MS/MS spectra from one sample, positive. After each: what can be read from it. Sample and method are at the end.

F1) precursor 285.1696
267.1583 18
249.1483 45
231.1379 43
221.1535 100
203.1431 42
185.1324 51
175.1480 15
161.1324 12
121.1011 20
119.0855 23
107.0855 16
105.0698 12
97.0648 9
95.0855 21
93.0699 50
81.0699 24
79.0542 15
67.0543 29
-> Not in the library, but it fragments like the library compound (O=C(O)CCCCCCCCCCC(=O)CCCCC(=O)O) offset by -30.0470 = -C2H6. So [M+H]+ of C15H24O5. The link is tentative. Eluted at 270 s.
Annotated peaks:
- 67.0543 = C5H7+
- 79.0542 = C6H7+
- 81.0699 = C6H9+
- 93.0699 = C7H9+
- 95.0855 = C7H11+
- 97.0648 = C6H9O+
- 105.0698 = C8H9+
- 107.0855 = C8H11+
- 119.0855 = C9H11+
- 121.1011 = C9H13+
- 185.1324 = C14H17+
- 203.1431 = C14H19O+ (CH6O4 lost)
- 221.1535 = C14H21O2+ (CH2O2 + H2O lost)
- 231.1379 = C15H19O2+ (3 H2O lost)
- 249.1483 = C15H21O3+ (2 H2O lost)
- 267.1583 = C15H23O4+ (H2O lost)

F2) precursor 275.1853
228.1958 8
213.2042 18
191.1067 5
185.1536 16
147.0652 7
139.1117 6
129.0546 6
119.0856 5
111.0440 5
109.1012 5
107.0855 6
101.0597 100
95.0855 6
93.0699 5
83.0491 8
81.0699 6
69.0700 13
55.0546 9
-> C14H27O5+; most likely C14H26O5 as [M+H]+. No structure assigned. Eluted at 271 s.
Annotated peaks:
- 55.0546 = C4H7+
- 69.0700 = C5H9+
- 81.0699 = C6H9+
- 83.0491 = C5H7O+
- 93.0699 = C7H9+
- 95.0855 = C7H11+
- 101.0597 = C5H9O2+
- 107.0855 = C8H11+
- 109.1012 = C8H13+
- 111.0440 = C6H7O2+
- 119.0856 = C9H11+
- 129.0546 = C6H9O3+
- 139.1117 = C9H15O+
- 147.0652 = C6H11O4+
- 185.1536 = C11H21O2+ (C3H6O3 lost)
- 191.1067 = C12H15O2+ (C2H12O3 lost)

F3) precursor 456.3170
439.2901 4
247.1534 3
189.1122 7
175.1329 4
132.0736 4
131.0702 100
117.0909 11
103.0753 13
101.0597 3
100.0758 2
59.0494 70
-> C21H46NO9+; most likely C21H42O9 as [M+NH4]+. No structure assigned. Eluted at 271 s.
Possible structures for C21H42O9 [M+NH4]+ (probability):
- CC(O)COC(C)COC(C)COC(C)COC(C)COC(C)COC(C)C(=O)O (in silico) 0.15
- CC(O)COC(C)COC(C)COC(C)COC(C)COC(C)COCCC(=O)O 0.05
- not listed 0.80
Annotated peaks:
- 59.0494 = C3H7O+
- 103.0753 = C5H11O2+
- 117.0909 = C6H13O2+
- 131.0702 = C6H11O3+
- 175.1329 = C9H19O3+
- 189.1122 = C9H17O4+
- 439.2901 = C21H43O9+ (NH3 lost)

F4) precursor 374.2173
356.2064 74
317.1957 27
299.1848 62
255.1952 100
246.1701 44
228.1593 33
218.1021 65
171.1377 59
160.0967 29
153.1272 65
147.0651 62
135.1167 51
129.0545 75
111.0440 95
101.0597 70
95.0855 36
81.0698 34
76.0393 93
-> C18H32NO7+; most likely C18H31NO7 as [M+H]+. No structure assigned. Eluted at 272 s.
Annotated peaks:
- 76.0393 = C2H6NO2+
- 81.0698 = C6H9+
- 95.0855 = C7H11+
- 101.0597 = C5H9O2+
- 111.0440 = C6H7O2+
- 129.0545 = C6H9O3+
- 135.1167 = C10H15+
- 147.0651 = C6H11O4+
- 153.1272 = C10H17O+
- 160.0967 = C7H14NO3+
- 171.1377 = C10H19O2+
- 218.1021 = C9H16NO5+
- 228.1593 = C12H22NO3+
- 246.1701 = C12H24NO4+
- 255.1952 = C15H27O3+
- 299.1848 = C16H27O5+ (C2H5NO2 lost)
- 317.1957 = C16H29O6+ (C2H3NO lost)
- 356.2064 = C18H30NO6+ (H2O lost)

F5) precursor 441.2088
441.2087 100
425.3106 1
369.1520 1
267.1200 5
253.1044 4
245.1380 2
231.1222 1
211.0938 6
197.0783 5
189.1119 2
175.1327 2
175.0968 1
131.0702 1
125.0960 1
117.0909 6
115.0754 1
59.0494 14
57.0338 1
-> C20H34NaO9+; most likely C20H34O9 as [M+Na]+. No structure assigned. Eluted at 272 s.
Annotated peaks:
- 57.0338 = C3H5O+
- 59.0494 = C3H7O+
- 115.0754 = C6H11O2+
- 117.0909 = C6H13O2+
- 125.0960 = C8H13O+
- 131.0702 = C6H11O3+
- 175.0968 = C8H15O4+
- 175.1327 = C9H19O3+
- 189.1119 = C9H17O4+
- 197.0783 = C8H14NaO4+
- 211.0938 = C9H16NaO4+
- 231.1222 = C11H19O5+
- 245.1380 = C12H21O5+
- 253.1044 = C11H18NaO5+
- 267.1200 = C12H20NaO5+
- 369.1520 = C16H26NaO8+ (C4H8O lost)
- 441.2087 = C20H34NaO9+ precursor

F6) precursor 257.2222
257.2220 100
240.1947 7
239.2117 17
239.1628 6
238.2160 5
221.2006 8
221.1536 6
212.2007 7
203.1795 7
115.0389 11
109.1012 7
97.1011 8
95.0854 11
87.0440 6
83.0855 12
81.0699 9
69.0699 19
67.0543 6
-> Ion formula probably C14H29N2O2+. Eluted at 275 s.
Possible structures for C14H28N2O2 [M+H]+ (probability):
- tetradecanediamide, NC(=O)CCCCCCCCCCCCC(N)=O 0.38
- not listed 0.62
Annotated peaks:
- 67.0543 = C5H7+
- 69.0699 = C5H9+
- 81.0699 = C6H9+
- 83.0855 = C6H11+
- 87.0440 = C4H7O2+
- 95.0854 = C7H11+
- 97.1011 = C7H13+
- 109.1012 = C8H13+
- 212.2007 = C13H26NO+ (CH3NO lost)
- 221.2006 = C14H25N2+ (2 H2O lost)
- 239.2117 = C14H27N2O+ (H2O lost)
- 240.1947 = C14H26NO2+ (NH3 lost)
- 257.2220 = C14H29N2O2+ precursor

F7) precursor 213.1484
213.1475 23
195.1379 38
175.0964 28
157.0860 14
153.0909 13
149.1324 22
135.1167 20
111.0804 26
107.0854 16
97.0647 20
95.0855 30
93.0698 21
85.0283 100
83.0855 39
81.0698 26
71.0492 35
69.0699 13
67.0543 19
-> C12H21O3+; most likely C12H20O3 as [M+H]+. No structure assigned. Eluted at 276 s.
Annotated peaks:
- 67.0543 = C5H7+
- 69.0699 = C5H9+
- 71.0492 = C4H7O+
- 81.0698 = C6H9+
- 83.0855 = C6H11+
- 85.0283 = C4H5O2+
- 93.0698 = C7H9+
- 95.0855 = C7H11+
- 97.0647 = C6H9O+
- 107.0854 = C8H11+
- 111.0804 = C7H11O+
- 135.1167 = C10H15+ (C2H6O3 lost)
- 149.1324 = C11H17+ (CH2O2 + H2O lost)
- 153.0909 = C9H13O2+ (C3H8O lost)
- 157.0860 = C8H13O3+ (C4H8 lost)
- 195.1379 = C12H19O2+ (H2O lost)
- 213.1475 = C12H21O3+ precursor

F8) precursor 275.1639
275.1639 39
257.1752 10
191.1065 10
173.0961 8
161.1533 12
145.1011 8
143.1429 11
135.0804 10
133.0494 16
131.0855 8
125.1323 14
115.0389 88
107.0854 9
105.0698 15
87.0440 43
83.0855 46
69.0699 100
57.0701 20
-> Composition C17H23O3+; not identified further. Eluted at 277 s.
Annotated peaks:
- 57.0701 = C4H9+
- 69.0699 = C5H9+
- 83.0855 = C6H11+
- 87.0440 = C4H7O2+
- 105.0698 = C8H9+
- 107.0854 = C8H11+
- 115.0389 = C5H7O3+
- 125.1323 = C9H17+
- 131.0855 = C10H11+
- 135.0804 = C9H11O+
- 143.1429 = C9H19O+
- 145.1011 = C11H13+
- 173.0961 = C12H13O+
- 191.1065 = C12H15O2+ (C5H8O lost)
- 275.1639 = C17H23O3+ precursor

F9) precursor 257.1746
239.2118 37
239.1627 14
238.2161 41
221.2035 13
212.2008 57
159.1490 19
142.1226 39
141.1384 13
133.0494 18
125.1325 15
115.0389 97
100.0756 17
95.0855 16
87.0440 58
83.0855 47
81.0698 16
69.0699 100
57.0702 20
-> Composition C14H25O4+; not identified further. Eluted at 278 s.
Annotated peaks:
- 57.0702 = C4H9+
- 69.0699 = C5H9+
- 81.0698 = C6H9+
- 83.0855 = C6H11+
- 87.0440 = C4H7O2+
- 95.0855 = C7H11+
- 115.0389 = C5H7O3+
- 125.1325 = C9H17+
- 133.0494 = C5H9O4+

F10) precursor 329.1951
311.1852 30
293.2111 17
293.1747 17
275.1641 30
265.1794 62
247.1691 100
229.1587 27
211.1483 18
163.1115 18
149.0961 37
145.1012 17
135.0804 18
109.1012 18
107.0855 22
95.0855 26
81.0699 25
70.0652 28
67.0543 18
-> Level 4: C17H29O6+. Eluted at 279 s.
Annotated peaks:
- 67.0543 = C5H7+
- 81.0699 = C6H9+
- 95.0855 = C7H11+
- 107.0855 = C8H11+
- 109.1012 = C8H13+
- 135.0804 = C9H11O+
- 145.1012 = C11H13+
- 149.0961 = C10H13O+
- 163.1115 = C11H15O+
- 211.1483 = C16H19+
- 229.1587 = C16H21O+
- 247.1691 = C16H23O2+ (CH6O4 lost)
- 265.1794 = C16H25O3+ (CH2O2 + H2O lost)
- 275.1641 = C17H23O3+ (3 H2O lost)
- 293.1747 = C17H25O4+ (2 H2O lost)
- 311.1852 = C17H27O5+ (H2O lost)

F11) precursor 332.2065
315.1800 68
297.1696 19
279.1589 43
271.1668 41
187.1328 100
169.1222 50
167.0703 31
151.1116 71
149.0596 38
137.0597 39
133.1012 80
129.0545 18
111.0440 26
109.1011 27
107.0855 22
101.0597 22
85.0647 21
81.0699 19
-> C16H30NO6+; most likely C16H26O6 as [M+NH4]+. No structure assigned. Eluted at 280 s.
Annotated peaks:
- 81.0699 = C6H9+
- 85.0647 = C5H9O+
- 101.0597 = C5H9O2+
- 107.0855 = C8H11+
- 109.1011 = C8H13+
- 111.0440 = C6H7O2+
- 129.0545 = C6H9O3+
- 133.1012 = C10H13+
- 137.0597 = C8H9O2+
- 149.0596 = C9H9O2+
- 151.1116 = C10H15O+
- 167.0703 = C9H11O3+
- 169.1222 = C10H17O2+
- 187.1328 = C10H19O3+
- 279.1589 = C16H23O4+ (2 H2O + NH3 lost)
- 297.1696 = C16H25O5+ (H2O + NH3 lost)
- 315.1800 = C16H27O6+ (NH3 lost)

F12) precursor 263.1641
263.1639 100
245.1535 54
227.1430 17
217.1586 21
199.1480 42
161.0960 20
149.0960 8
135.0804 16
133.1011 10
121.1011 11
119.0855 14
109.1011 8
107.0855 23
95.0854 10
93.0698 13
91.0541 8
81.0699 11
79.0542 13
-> Composition C16H23O3+; not identified further. Eluted at 281 s.
Annotated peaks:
- 79.0542 = C6H7+
- 81.0699 = C6H9+
- 91.0541 = C7H7+
- 93.0698 = C7H9+
- 95.0854 = C7H11+
- 107.0855 = C8H11+
- 109.1011 = C8H13+
- 119.0855 = C9H11+
- 121.1011 = C9H13+
- 133.1011 = C10H13+
- 135.0804 = C9H11O+
- 149.0960 = C10H13O+
- 161.0960 = C11H13O+
- 199.1480 = C15H19+ (CH2O2 + H2O lost)
- 217.1586 = C15H21O+ (CH2O2 lost)
- 227.1430 = C16H19O+ (2 H2O lost)
- 245.1535 = C16H21O2+ (H2O lost)
- 263.1639 = C16H23O3+ precursor

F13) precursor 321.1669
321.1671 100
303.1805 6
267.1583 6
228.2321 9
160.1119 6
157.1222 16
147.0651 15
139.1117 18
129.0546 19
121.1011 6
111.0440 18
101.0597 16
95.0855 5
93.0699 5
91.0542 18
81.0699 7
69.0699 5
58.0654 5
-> Composition C16H26NaO5+; not identified further. This ion alone may not settle the call. Eluted at 282 s.
Annotated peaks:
- 69.0699 = C5H9+
- 81.0699 = C6H9+
- 91.0542 = C7H7+
- 93.0699 = C7H9+
- 95.0855 = C7H11+
- 101.0597 = C5H9O2+
- 111.0440 = C6H7O2+
- 121.1011 = C9H13+
- 129.0546 = C6H9O3+
- 139.1117 = C9H15O+
- 147.0651 = C6H11O4+
- 157.1222 = C9H17O2+
- 267.1583 = C15H23O4+ (CH3NaO lost)
- 321.1671 = C16H26NaO5+ precursor

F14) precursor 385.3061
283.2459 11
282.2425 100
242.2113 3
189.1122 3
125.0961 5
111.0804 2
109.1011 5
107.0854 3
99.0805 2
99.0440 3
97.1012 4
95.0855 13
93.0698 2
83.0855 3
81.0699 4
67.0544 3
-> C21H41N2O4+; most likely C21H40N2O4 as [M+H]+. No structure assigned. Likely class: Carboxylic acids and derivatives. Eluted at 282 s.
Annotated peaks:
- 81.0699 = C6H9+
- 95.0855 = C7H11+
- 97.1012 = C7H13+
- 109.1011 = C8H13+
- 125.0961 = C8H13O+
- 282.2425 = C17H32NO2+

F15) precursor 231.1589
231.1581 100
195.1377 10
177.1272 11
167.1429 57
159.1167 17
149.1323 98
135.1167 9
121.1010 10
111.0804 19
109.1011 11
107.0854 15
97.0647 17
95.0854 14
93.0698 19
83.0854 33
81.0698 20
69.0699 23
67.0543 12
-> C12H23O4+; most likely C12H22O4 as [M+H]+. No structure assigned. Eluted at 285 s.
Possible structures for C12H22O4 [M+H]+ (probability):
- Dodecanedioic acid, O=C(O)CCCCCCCCCCC(=O)O 0.40
- not listed 0.60
Annotated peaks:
- 67.0543 = C5H7+
- 69.0699 = C5H9+
- 81.0698 = C6H9+
- 83.0854 = C6H11+
- 93.0698 = C7H9+
- 95.0854 = C7H11+
- 97.0647 = C6H9O+
- 107.0854 = C8H11+
- 109.1011 = C8H13+
- 111.0804 = C7H11O+
- 121.1010 = C9H13+
- 135.1167 = C10H15+ (C2H8O4 lost)
- 149.1323 = C11H17+ (CH6O4 lost)
- 159.1167 = C12H15+ (H8O4 lost)
- 167.1429 = C11H19O+ (CH2O2 + H2O lost)
- 177.1272 = C12H17O+ (3 H2O lost)
- 195.1377 = C12H19O2+ (2 H2O lost)
- 231.1581 = C12H23O4+ precursor

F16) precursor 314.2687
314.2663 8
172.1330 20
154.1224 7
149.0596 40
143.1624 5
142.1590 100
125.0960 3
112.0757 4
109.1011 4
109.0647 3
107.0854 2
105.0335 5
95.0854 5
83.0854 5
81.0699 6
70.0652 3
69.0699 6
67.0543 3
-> Composition C18H36NO3+; not identified further. Eluted at 288 s.
Annotated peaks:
- 69.0699 = C5H9+
- 81.0699 = C6H9+
- 83.0854 = C6H11+
- 95.0854 = C7H11+
- 105.0335 = C7H5O+
- 109.1011 = C8H13+
- 142.1590 = C9H20N+
- 154.1224 = C9H16NO+
- 172.1330 = C9H18NO2+
- 314.2663 = C18H36NO3+ precursor

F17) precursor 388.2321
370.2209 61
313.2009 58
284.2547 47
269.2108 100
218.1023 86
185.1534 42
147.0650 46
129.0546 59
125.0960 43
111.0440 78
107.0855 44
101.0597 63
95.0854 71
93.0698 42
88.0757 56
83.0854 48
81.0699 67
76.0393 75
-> C19H34NO7+; most likely C19H33NO7 as [M+H]+. No structure assigned. Eluted at 289 s.
Possible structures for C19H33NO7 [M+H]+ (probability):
- O=C(O)CCCCC(=O)OCCCCCCCCCCC(=O)NCC(=O)O (in silico) 0.15
- not listed 0.85
Annotated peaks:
- 76.0393 = C2H6NO2+
- 81.0699 = C6H9+
- 83.0854 = C6H11+
- 88.0757 = C4H10NO+
- 93.0698 = C7H9+
- 95.0854 = C7H11+
- 101.0597 = C5H9O2+
- 107.0855 = C8H11+
- 111.0440 = C6H7O2+
- 125.0960 = C8H13O+
- 129.0546 = C6H9O3+
- 147.0650 = C6H11O4+
- 185.1534 = C11H21O2+
- 218.1023 = C9H16NO5+
- 269.2108 = C16H29O3+
- 313.2009 = C17H29O5+ (C2H5NO2 lost)
- 370.2209 = C19H32NO6+ (H2O lost)

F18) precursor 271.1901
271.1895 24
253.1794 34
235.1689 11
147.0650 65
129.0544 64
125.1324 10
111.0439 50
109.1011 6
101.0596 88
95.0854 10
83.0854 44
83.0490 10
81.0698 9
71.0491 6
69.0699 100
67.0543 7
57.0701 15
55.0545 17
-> Composition C15H27O4+; not identified further. Eluted at 290 s.
Annotated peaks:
- 55.0545 = C4H7+
- 57.0701 = C4H9+
- 67.0543 = C5H7+
- 69.0699 = C5H9+
- 71.0491 = C4H7O+
- 81.0698 = C6H9+
- 83.0490 = C5H7O+
- 83.0854 = C6H11+
- 95.0854 = C7H11+
- 101.0596 = C5H9O2+
- 109.1011 = C8H13+
- 111.0439 = C6H7O2+
- 125.1324 = C9H17+
- 129.0544 = C6H9O3+
- 147.0650 = C6H11O4+
- 235.1689 = C15H23O2+ (2 H2O lost)
- 253.1794 = C15H25O3+ (H2O lost)
- 271.1895 = C15H27O4+ precursor

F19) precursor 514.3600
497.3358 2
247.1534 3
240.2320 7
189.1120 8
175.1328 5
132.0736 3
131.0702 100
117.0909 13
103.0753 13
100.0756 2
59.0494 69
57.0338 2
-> C24H52NO10+; most likely C24H48O10 as [M+NH4]+. No structure assigned. Eluted at 292 s.
Possible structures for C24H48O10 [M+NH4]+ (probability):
- CC(O)COC(C)COC(C)COC(C)COC(C)COC(C)COC(C)COC(C)C(=O)O (in silico) 0.16
- CC(O)COC(C)COC(C)COC(C)C(=O)OC(C)COC(C)COC(C)COC(C)CO 0.08
- CC(O)COC(C)COC(C)COC(C)COC(C)COC(C)COC(C)COCCC(=O)O 0.04
- not listed 0.72
Annotated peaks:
- 59.0494 = C3H7O+
- 103.0753 = C5H11O2+
- 117.0909 = C6H13O2+
- 131.0702 = C6H11O3+
- 175.1328 = C9H19O3+
- 189.1120 = C9H17O4+
- 240.2320 = C15H30NO+

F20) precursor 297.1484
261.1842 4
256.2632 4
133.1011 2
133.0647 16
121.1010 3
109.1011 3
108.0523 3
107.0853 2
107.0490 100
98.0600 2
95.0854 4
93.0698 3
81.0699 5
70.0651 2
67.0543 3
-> Level 3: related to the [M+H]+ ion of 1,7-bis(4-hydroxyphenyl)heptan-3-one, O=C(CCCCc1ccc(O)cc1)CCc1ccc(O)cc1, with -H2 (-2.0157 Da). So [M+H]+ of C19H20O3. Treat the relationship as a lead only. Eluted at 295 s.
Annotated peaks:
- 67.0543 = C5H7+
- 81.0699 = C6H9+
- 93.0698 = C7H9+
- 95.0854 = C7H11+
- 107.0490 = C7H7O+
- 107.0853 = C8H11+
- 109.1011 = C8H13+
- 121.1010 = C9H13+
- 133.0647 = C9H9O+
- 133.1011 = C10H13+

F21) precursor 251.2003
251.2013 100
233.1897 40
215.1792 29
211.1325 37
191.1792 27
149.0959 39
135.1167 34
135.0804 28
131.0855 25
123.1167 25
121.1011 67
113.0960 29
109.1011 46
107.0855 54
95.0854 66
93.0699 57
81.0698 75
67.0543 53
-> C16H27O2+; most likely C16H26O2 as [M+H]+. No structure assigned. Eluted at 296 s.
Annotated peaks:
- 67.0543 = C5H7+
- 81.0698 = C6H9+
- 93.0699 = C7H9+
- 95.0854 = C7H11+
- 107.0855 = C8H11+
- 109.1011 = C8H13+
- 113.0960 = C7H13O+
- 121.1011 = C9H13+
- 123.1167 = C9H15+
- 131.0855 = C10H11+
- 135.0804 = C9H11O+
- 135.1167 = C10H15+
- 149.0959 = C10H13O+
- 191.1792 = C14H23+ (C2H4O2 lost)
- 215.1792 = C16H23+ (2 H2O lost)
- 233.1897 = C16H25O+ (H2O lost)
- 251.2013 = C16H27O2+ precursor

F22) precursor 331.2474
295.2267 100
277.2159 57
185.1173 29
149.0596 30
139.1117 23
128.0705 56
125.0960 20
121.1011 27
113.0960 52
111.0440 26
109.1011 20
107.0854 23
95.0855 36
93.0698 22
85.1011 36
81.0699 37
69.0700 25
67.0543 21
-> C18H35O5+; most likely C18H34O5 as [M+H]+. No structure assigned. Eluted at 297 s.
Annotated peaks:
- 67.0543 = C5H7+
- 69.0700 = C5H9+
- 81.0699 = C6H9+
- 85.1011 = C6H13+
- 93.0698 = C7H9+
- 95.0855 = C7H11+
- 107.0854 = C8H11+
- 109.1011 = C8H13+
- 111.0440 = C6H7O2+
- 113.0960 = C7H13O+
- 121.1011 = C9H13+
- 125.0960 = C8H13O+
- 139.1117 = C9H15O+
- 149.0596 = C9H9O2+
- 185.1173 = C10H17O3+
- 277.2159 = C18H29O2+ (3 H2O lost)
- 295.2267 = C18H31O3+ (2 H2O lost)

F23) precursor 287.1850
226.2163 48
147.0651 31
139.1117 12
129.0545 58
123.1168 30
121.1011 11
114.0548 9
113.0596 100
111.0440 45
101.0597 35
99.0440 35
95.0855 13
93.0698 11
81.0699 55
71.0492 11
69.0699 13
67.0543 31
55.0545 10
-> Composition C15H27O5+; not identified further. Eluted at 305 s.
Annotated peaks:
- 55.0545 = C4H7+
- 67.0543 = C5H7+
- 69.0699 = C5H9+
- 71.0492 = C4H7O+
- 81.0699 = C6H9+
- 93.0698 = C7H9+
- 95.0855 = C7H11+
- 99.0440 = C5H7O2+
- 101.0597 = C5H9O2+
- 111.0440 = C6H7O2+
- 113.0596 = C6H9O2+
- 121.1011 = C9H13+
- 123.1168 = C9H15+
- 129.0545 = C6H9O3+
- 139.1117 = C9H15O+
- 147.0651 = C6H11O4+

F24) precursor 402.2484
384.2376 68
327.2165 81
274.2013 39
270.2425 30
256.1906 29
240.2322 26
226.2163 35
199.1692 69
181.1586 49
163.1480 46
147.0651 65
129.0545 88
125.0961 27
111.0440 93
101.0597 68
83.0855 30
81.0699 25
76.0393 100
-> C20H36NO7+; most likely C20H35NO7 as [M+H]+. No structure assigned. Likely class: Carboxylic acids and derivatives. Eluted at 305 s.
Possible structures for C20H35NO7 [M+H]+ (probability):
- O=C(O)CCCCC(=O)OCCCCCCCCCCCC(=O)NCC(=O)O (in silico) 0.18
- not listed 0.82
Annotated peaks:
- 76.0393 = C2H6NO2+
- 81.0699 = C6H9+
- 83.0855 = C6H11+
- 101.0597 = C5H9O2+
- 111.0440 = C6H7O2+
- 125.0961 = C8H13O+
- 129.0545 = C6H9O3+
- 147.0651 = C6H11O4+
- 163.1480 = C12H19+
- 181.1586 = C12H21O+
- 199.1692 = C12H23O2+
- 226.2163 = C14H28NO+
- 240.2322 = C15H30NO+
- 256.1906 = C14H26NO3+
- 270.2425 = C16H32NO2+
- 274.2013 = C14H28NO4+
- 327.2165 = C18H31O5+ (C2H5NO2 lost)
- 384.2376 = C20H34NO6+ (H2O lost)

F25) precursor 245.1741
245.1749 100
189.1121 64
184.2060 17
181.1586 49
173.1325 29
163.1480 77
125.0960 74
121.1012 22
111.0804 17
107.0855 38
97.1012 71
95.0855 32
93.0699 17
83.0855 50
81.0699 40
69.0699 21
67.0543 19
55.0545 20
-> Level 3: C13H24O4 | [M+H]+ | Brassylic acid or isomer | O=C(O)CCCCCCCCCCCC(=O)O The spectrum does not place double bonds or branches. Eluted at 306 s.
Annotated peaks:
- 55.0545 = C4H7+
- 67.0543 = C5H7+
- 69.0699 = C5H9+
- 81.0699 = C6H9+
- 83.0855 = C6H11+
- 93.0699 = C7H9+
- 95.0855 = C7H11+
- 97.1012 = C7H13+
- 107.0855 = C8H11+
- 111.0804 = C7H11O+
- 121.1012 = C9H13+
- 125.0960 = C8H13O+
- 163.1480 = C12H19+ (CH6O4 lost)
- 173.1325 = C13H17+ (H8O4 lost)
- 181.1586 = C12H21O+ (CH2O2 + H2O lost)
- 245.1749 = C13H25O4+ precursor

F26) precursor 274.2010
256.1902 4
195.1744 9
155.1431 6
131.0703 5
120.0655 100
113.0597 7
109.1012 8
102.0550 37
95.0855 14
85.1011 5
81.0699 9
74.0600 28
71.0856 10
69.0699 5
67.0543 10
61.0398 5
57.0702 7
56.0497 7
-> Composition C14H28NO4+; not identified further. Likely class: Carboxylic acids and derivatives. Eluted at 307 s.
Annotated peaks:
- 56.0497 = C3H6N+
- 57.0702 = C4H9+
- 67.0543 = C5H7+
- 69.0699 = C5H9+
- 71.0856 = C5H11+
- 74.0600 = C3H8NO+
- 81.0699 = C6H9+
- 85.1011 = C6H13+
- 95.0855 = C7H11+
- 102.0550 = C4H8NO2+
- 109.1012 = C8H13+
- 113.0597 = C6H9O2+
- 120.0655 = C4H10NO3+
- 131.0703 = C6H11O3+
- 155.1431 = C10H19O+
- 195.1744 = C13H23O+ (CH5NO3 lost)
- 256.1902 = C14H26NO3+ (H2O lost)

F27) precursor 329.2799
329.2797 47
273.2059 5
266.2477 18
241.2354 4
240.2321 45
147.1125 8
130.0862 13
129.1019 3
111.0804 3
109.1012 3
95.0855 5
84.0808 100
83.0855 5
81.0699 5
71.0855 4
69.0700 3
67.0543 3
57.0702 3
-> C18H37N2O3+; most likely C18H36N2O3 as [M+H]+. No structure assigned. Eluted at 307 s.
Possible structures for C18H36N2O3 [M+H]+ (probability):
- Lauroyl Lysine, CCCCCCCCCCCC(=O)NCCCCC(N)C(=O)O 0.26
- Lys-C12:0, CCCCCCCCCCCC(=O)NC(CCCCN)C(=O)O 0.08
- not listed 0.66
Annotated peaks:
- 71.0855 = C5H11+
- 81.0699 = C6H9+
- 83.0855 = C6H11+
- 84.0808 = C5H10N+
- 95.0855 = C7H11+
- 130.0862 = C6H12NO2+
- 147.1125 = C6H15N2O2+
- 240.2321 = C15H30NO+ (C3H7NO2 lost)
- 266.2477 = C17H32NO+ (CH5NO2 lost)
- 329.2797 = C18H37N2O3+ precursor

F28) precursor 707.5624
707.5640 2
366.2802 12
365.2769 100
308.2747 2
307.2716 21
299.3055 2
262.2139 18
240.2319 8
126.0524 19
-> Composition C38H76N4NaO6+; not identified further. Eluted at 308 s.
Annotated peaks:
- 126.0524 = C4H9NNaO2+
- 240.2319 = C15H30NO+
- 262.2139 = C15H29NNaO+
- 307.2716 = C17H36N2NaO+
- 707.5640 = C38H76N4NaO6+ precursor

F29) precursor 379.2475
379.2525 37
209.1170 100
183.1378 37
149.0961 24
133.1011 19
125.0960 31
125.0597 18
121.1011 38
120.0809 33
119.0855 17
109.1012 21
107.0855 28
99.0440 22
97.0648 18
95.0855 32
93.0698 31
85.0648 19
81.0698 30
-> Formula only (level 4): ion C22H35O5+; adduct uncertain. Eluted at 309 s.
Annotated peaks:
- 81.0698 = C6H9+
- 85.0648 = C5H9O+
- 93.0698 = C7H9+
- 95.0855 = C7H11+
- 97.0648 = C6H9O+
- 99.0440 = C5H7O2+
- 107.0855 = C8H11+
- 109.1012 = C8H13+
- 119.0855 = C9H11+
- 121.1011 = C9H13+
- 125.0597 = C7H9O2+
- 125.0960 = C8H13O+
- 133.1011 = C10H13+
- 149.0961 = C10H13O+
- 183.1378 = C11H19O2+
- 209.1170 = C12H17O3+

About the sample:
Source given for the study: built environment
Instrument: Q Exactive
Study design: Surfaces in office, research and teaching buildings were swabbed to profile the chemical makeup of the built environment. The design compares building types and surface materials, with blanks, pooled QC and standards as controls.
Surface location: stair_handrail
Material: metal surface swab
Method: C18 positive ESI Q Exactive Plus
Extract: 50% ethanol
Setting: office building
Title: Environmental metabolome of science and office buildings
